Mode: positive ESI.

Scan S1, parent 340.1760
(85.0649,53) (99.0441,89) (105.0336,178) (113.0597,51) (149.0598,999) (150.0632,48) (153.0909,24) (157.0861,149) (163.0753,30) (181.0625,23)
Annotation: Main product ions: 157.0861 C8H13O3+, 149.0598 C9H9O2+, 105.0336 C7H5O+, 99.0441 C5H7O2+. Likely formula C17H22O6 ([M+NH4]+, ion C17H26NO6+). Likely class: Benzene and substituted derivatives. Observed at 3.3 min.
Chance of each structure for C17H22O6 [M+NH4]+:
CC(=O)CCCC(=O)OCCOCCOC(=O)c1ccccc1 (in silico): 16%
other: 84%

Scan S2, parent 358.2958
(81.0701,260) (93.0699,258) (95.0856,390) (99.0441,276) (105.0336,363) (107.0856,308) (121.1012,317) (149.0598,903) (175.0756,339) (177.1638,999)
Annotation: Assigned ions: 177.1638 C13H21+, 149.0598 C9H9O2+, 105.0336 C7H5O+, 95.0856 C7H11+. Best ion formula, uncertain: C20H40NO4+. Observed at 3.4 min.

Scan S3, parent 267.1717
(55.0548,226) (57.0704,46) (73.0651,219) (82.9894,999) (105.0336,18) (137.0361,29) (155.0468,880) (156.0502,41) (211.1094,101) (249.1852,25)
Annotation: Fragment formulas: 155.0468 C4H12O4P+, 82.9894 H4O3P+, 73.0651 C4H9O+, 55.0548 C4H7+. Likely formula C12H27O4P ([M+H]+, ion C12H28O4P+). Observed at 3.5 min.

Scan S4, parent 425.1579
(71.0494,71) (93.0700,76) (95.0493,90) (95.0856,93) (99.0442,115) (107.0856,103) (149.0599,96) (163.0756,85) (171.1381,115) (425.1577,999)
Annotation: Main product ions: 171.1381 C10H19O2+, 149.0599 C9H9O2+, 107.0856 C8H11+, 99.0442 C5H7O2+. Formula only (level 4): C19H30O8, [M+K]+. Observed at 3.5 min.

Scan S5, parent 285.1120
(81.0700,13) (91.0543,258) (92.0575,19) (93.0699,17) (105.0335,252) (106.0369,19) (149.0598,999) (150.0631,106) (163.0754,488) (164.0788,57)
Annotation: Likely formula C17H16O4 ([M+H]+, ion C17H17O4+). Likely class: Benzene and substituted derivatives. Observed at 3.6 min.
Chance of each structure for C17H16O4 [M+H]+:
2-(2-phenylacetyl)oxyethyl benzoate, O=C(Cc1ccccc1)OCCOC(=O)c1ccccc1: 48%
other: 52%

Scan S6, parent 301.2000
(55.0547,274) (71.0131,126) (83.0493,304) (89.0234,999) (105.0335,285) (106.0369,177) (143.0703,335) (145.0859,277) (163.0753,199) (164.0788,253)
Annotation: Fragment formulas: 143.0703 C7H11O3+, 89.0234 C3H5O3+, 83.0493 C5H7O+. Ion formula C16H29O5+; adduct and structure open. Likely class: Fatty Acyls. Observed at 3.8 min.
Chance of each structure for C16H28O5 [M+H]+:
C=C(C)COC(CC(=O)OCCCC)C(=O)OCCCC (in silico): 7%
C=CCCOC(CC(=O)OCCCC)C(=O)OCCCC (in silico): 3%
other: 90%

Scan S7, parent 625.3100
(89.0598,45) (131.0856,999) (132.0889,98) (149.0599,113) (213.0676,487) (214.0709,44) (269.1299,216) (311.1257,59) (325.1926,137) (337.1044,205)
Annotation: Unassigned. Observed at 3.9 min.

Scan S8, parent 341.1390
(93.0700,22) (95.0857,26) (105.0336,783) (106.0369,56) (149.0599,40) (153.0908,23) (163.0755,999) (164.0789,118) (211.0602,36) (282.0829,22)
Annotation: Fragments: 163.0755 C10H11O2+, 105.0336 C7H5O+. Ion formula C20H21O5+; adduct and structure open. Likely class: Benzene and substituted derivatives. Observed at 4.0 min.

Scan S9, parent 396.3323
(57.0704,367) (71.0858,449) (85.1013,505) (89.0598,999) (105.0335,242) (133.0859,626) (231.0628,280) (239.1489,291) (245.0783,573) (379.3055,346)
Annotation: Fragment formulas: 379.3055 C20H43O6+, 133.0859 C6H13O3+, 89.0598 C4H9O2+, 85.1013 C6H13+, 71.0858 C5H11+, 57.0704 C4H9+. Likely formula C20H42O6 ([M+NH4]+, ion C20H46NO6+). Likely class: Organooxygen compounds. Observed at 4.0 min.
Chance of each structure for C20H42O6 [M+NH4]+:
2-[2-[2-[2-(2-decoxyethoxy)ethoxy]ethoxy]ethoxy]ethanol, CCCCCCCCCCOCCOCCOCCOCCOCCO: 52%
CCCCC(C)CCCCOCCOCCOCCOCCOCCO: 6%
CCCCCCC(C)CCOCCOCCOCCOCCOCCO: 5%
CC(C)CCCCCCCOCCOCCOCCOCCOCCO: 4%
CCCCCC(C)CCCOCCOCCOCCOCCOCCO: 4%
other: 29%

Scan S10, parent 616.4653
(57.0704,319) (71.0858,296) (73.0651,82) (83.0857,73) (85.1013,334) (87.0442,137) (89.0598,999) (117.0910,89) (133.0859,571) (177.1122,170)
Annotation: Fragment formulas: 133.0859 C6H13O3+, 89.0598 C4H9O2+, 85.1013 C6H13+. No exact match. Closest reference: Polidocanol, CCCCCCCCCCCCOCCOCCOCCOCCOCCOCCOCCOCCOCCO ([M+NH4]+ 600.4681), shifted by +15.9949 (+O). Ion C30H66NO11+, neutral C30H62O11. Probably an extra oxygen (hydroxylated or oxidized form); the site is not known. The link is tentative. Observed at 4.0 min.

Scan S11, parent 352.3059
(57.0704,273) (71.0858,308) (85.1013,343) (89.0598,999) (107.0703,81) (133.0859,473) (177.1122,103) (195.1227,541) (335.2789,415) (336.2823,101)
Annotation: Assigned ions: 335.2789 C18H39O5+, 195.1227 C8H19O5+, 85.1013 C6H13+, 71.0858 C5H11+. Likely formula C18H38O5 ([M+NH4]+, ion C18H42NO5+). Likely class: Organooxygen compounds. Observed at 4.1 min.
Chance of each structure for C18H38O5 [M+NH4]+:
2-[2-[2-(2-decoxyethoxy)ethoxy]ethoxy]ethanol, CCCCCCCCCCOCCOCCOCCOCCO: 37%
2-[2-[2-[2-(8-methylnonoxy)ethoxy]ethoxy]ethoxy]ethanol, CC(C)CCCCCCCOCCOCCOCCOCCO: 5%
other: 58%

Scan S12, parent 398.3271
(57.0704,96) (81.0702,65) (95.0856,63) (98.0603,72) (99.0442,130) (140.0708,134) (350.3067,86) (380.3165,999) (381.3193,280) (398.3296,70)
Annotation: Fragment formulas: 380.3165 C23H42NO3+, 140.0708 C7H10NO2+, 99.0442 C5H7O2+, 57.0704 C4H9+. Ion formula C23H44NO4+; adduct and structure open. Observed at 5.3 min.

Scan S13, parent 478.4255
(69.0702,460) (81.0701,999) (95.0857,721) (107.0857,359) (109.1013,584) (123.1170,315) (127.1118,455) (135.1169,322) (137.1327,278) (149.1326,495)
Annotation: Assigned ions: 109.1013 C8H13+, 95.0857 C7H11+, 81.0701 C6H9+. Likely formula C30H52O3 ([M+NH4]+, ion C30H56NO3+). Likely class: Prenol lipids. Observed at 5.7 min.
Chance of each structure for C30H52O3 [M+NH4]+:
Protopanaxadiol, CC(C)=CCCC(C)(O)C1CCC2(C)C1C(O)CC1C3(C)CCC(O)C(C)(C)C3CCC12C: 17%
Cycloartane-3,24,25-triol, CC(CCC(O)C(C)(C)O)C1CCC2(C)C3CCC4C(C)(C)C(O)CCC45CC35CCC12C: 6%
CC(=CCCC=C(C)CCC1C2(C)CCC(O2)C1(C)C)CCC=C(C)CCC(O)C(C)(C)O: 4%
Panaxadiol, CC1(C)CCCC(C)(C2CCC3(C)C2C(O)CC2C4(C)CCC(O)C(C)(C)C4CCC23C)O1: 4%
other: 69%

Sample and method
Acquired on: Q Exactive
Study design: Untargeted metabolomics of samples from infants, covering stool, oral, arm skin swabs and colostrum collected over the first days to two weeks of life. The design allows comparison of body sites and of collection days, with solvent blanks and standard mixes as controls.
Run details: run type: medium control; extract: ethanol-water (9:1); method: C18 reverse phase, positive ESI, Q Exactive
